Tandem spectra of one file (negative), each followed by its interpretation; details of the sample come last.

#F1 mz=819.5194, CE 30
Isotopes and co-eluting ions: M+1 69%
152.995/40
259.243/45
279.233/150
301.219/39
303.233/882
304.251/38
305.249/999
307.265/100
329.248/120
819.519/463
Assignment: Peaks explained: 329.248 C22H33O2-, 305.249 C20H33O2-, 303.233 C20H31O2-, 279.233 C18H31O2-, 259.243 C19H31-, 152.995 C3H6O5P-. phosphatidylglycerol (or its isomer BMP); PG 20:3_20:4; C46H77O10P; [M-H]-. RT 223 s.

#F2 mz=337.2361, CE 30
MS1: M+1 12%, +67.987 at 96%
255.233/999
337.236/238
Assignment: Formula only (level 4): C18H33F3O2, [M-H]-. RT 136 s.

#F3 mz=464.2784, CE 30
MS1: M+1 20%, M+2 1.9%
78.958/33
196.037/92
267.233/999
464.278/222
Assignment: Peaks explained: 267.233 C17H31O2-, 196.037 C5H11NO5P-. Level 3: LPE 17:1 | C22H44NO7P | [M-H]-. RT 69 s.

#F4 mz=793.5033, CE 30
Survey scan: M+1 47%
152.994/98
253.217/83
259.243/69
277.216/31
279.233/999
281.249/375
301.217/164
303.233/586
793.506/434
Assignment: Peaks explained: 303.233 C20H31O2-, 301.217 C20H29O2-, 281.249 C18H33O2-, 279.233 C18H31O2-. Likely formula C44H75O10P ([M-H]-, ion C44H74O10P-). Likely class: Glycerophospholipids. Confidence 0.98. RT 220 s.

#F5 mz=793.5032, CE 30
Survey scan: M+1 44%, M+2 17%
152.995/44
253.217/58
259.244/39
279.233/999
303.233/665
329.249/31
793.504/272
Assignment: phosphatidylglycerol (or its isomer BMP); PG 18:2_20:4; C44H75O10P; [M-H]-. Double-bond positions are not determined. RT 215 s.

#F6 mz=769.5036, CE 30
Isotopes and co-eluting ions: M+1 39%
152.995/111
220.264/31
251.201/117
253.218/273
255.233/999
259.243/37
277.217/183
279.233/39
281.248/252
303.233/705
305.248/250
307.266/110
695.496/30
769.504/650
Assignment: Fragments: 303.233 C20H31O2-, 255.233 C16H31O2-, 253.218 C16H29O2-. [M-H]- of PG 36:4, C42H75O10P (rule-based lipid annotation). Sum composition; the individual chains are not resolved. RT 227 s.

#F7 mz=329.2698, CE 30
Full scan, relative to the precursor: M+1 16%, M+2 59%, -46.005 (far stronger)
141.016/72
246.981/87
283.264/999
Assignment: Composition C19H37O4-; not identified further. Likely class: Fatty Acyls. Confidence 0.95. RT 185 s.

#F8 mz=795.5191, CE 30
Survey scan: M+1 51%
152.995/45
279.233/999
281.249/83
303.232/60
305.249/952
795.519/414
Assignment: [M-H]- of PG 18:2_20:3, C44H77O10P (rule-based lipid annotation). RT 225 s.

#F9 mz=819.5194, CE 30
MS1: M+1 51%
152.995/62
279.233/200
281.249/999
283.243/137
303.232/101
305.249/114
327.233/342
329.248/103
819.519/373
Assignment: Fragments: 329.248 C22H33O2-, 327.233 C22H31O2-, 305.249 C20H33O2-, 283.243 C21H31-, 281.249 C18H33O2-, 279.233 C18H31O2-. Head-group and chain ions give phosphatidylglycerol (or its isomer BMP): PG 18:1_22:6, C46H77O10P, [M-H]-. RT 225 s.

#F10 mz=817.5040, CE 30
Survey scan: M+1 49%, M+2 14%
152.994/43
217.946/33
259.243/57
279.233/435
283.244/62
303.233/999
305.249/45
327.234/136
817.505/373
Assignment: Peaks explained: 327.234 C22H31O2-, 303.233 C20H31O2-, 283.244 C21H31-, 279.233 C18H31O2-. Lipid: PG 20:4_20:4 (C46H75O10P, [M-H]-). RT 213 s.

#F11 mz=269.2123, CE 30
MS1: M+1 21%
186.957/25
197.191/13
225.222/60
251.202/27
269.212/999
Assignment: Fragments: 251.202 C16H27O2-, 225.222 C15H29O-, 197.191 C13H25O-. Likely formula C16H30O3 ([M-H]-, ion C16H29O3-). Likely class: Fatty Acyls. Confidence 0.99. RT 44 s.

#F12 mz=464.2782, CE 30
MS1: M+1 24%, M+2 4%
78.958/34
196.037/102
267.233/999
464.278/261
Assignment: Fragment formulas: 267.233 C17H31O2-, 196.037 C5H11NO5P-. Lipid: LPE 17:1 (C22H44NO7P, [M-H]-). RT 74 s.

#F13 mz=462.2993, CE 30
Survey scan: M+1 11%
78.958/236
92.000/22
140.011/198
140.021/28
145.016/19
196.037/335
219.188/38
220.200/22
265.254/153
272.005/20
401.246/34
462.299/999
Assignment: Assigned ions: 196.037 C5H11NO5P-, 140.011 C2H7NO4P-. Composition C23H45NO6P-; not identified further. Likely class: Glycerophospholipids. Confidence 1.00. RT 105 s.

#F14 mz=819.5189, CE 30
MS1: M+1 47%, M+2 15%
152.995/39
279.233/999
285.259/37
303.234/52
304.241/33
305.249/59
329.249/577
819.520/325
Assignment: Assigned ions: 329.249 C22H33O2-, 305.249 C20H33O2-, 303.234 C20H31O2-, 279.233 C18H31O2-. [M-H]- of PG 18:2_22:5, C46H77O10P (rule-based lipid annotation). RT 217 s.

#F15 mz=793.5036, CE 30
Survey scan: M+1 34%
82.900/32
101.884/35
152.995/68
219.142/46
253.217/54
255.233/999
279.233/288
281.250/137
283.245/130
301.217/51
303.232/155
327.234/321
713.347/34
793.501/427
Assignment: Assigned ions: 303.232 C20H31O2-, 279.233 C18H31O2-, 255.233 C16H31O2-, 152.995 C3H6O5P-. [M-H]- of PG 38:6, C44H75O10P (rule-based lipid annotation). RT 223 s.

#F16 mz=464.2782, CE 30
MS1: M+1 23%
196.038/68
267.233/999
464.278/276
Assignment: Fragment formulas: 267.233 C17H31O2-, 196.038 C5H11NO5P-. lysophosphatidylethanolamine; LPE 17:1; C22H44NO7P; [M-H]-. RT 76 s.

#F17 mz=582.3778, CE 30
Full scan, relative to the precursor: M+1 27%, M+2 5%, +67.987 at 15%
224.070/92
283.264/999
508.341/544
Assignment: Main product ions: 508.341 C25H51NO7P-, 283.264 C18H35O2-, 224.070 C7H15NO5P-. [M+CH3COO]- of LPC 18:0, C26H54NO7P; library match, given at the level the spectrum supports. (lysophosphatidylcholine). RT 122 s.

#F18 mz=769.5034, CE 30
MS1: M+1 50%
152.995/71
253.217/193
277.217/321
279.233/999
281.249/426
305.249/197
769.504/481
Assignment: Peaks explained: 281.249 C18H33O2-, 279.233 C18H31O2-, 277.217 C18H29O2-. phosphatidylglycerol (or its isomer BMP); PG 18:2_18:2; C42H75O10P; [M-H]-. RT 222 s.

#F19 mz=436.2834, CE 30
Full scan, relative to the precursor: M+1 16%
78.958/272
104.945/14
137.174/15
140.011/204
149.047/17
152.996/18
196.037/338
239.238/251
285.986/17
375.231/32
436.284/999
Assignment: Fragment formulas: 239.238 C16H31O-, 196.037 C5H11NO5P-. Composition C21H43NO6P-; not identified further. Likely class: Glycerophospholipids. Confidence 1.00. RT 92 s.

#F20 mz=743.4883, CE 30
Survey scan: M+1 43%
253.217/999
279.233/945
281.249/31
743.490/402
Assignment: phosphatidylglycerol (or its isomer BMP); PG 16:1_18:2; C40H73O10P; [M-H]-. Double-bond positions are not determined. RT 214 s.

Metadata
Source: Homo sapiens
Instrument: Thermo Q Exactive HF hybrid Orbitrap
Material: iPSC-derived cardiomyocytes
Method: reversed phase C18, negative mode
Genotype: HADHA mutant
Mass range: lowmz
Treatment: fatty acid supplementation
Time: 6 days
Study: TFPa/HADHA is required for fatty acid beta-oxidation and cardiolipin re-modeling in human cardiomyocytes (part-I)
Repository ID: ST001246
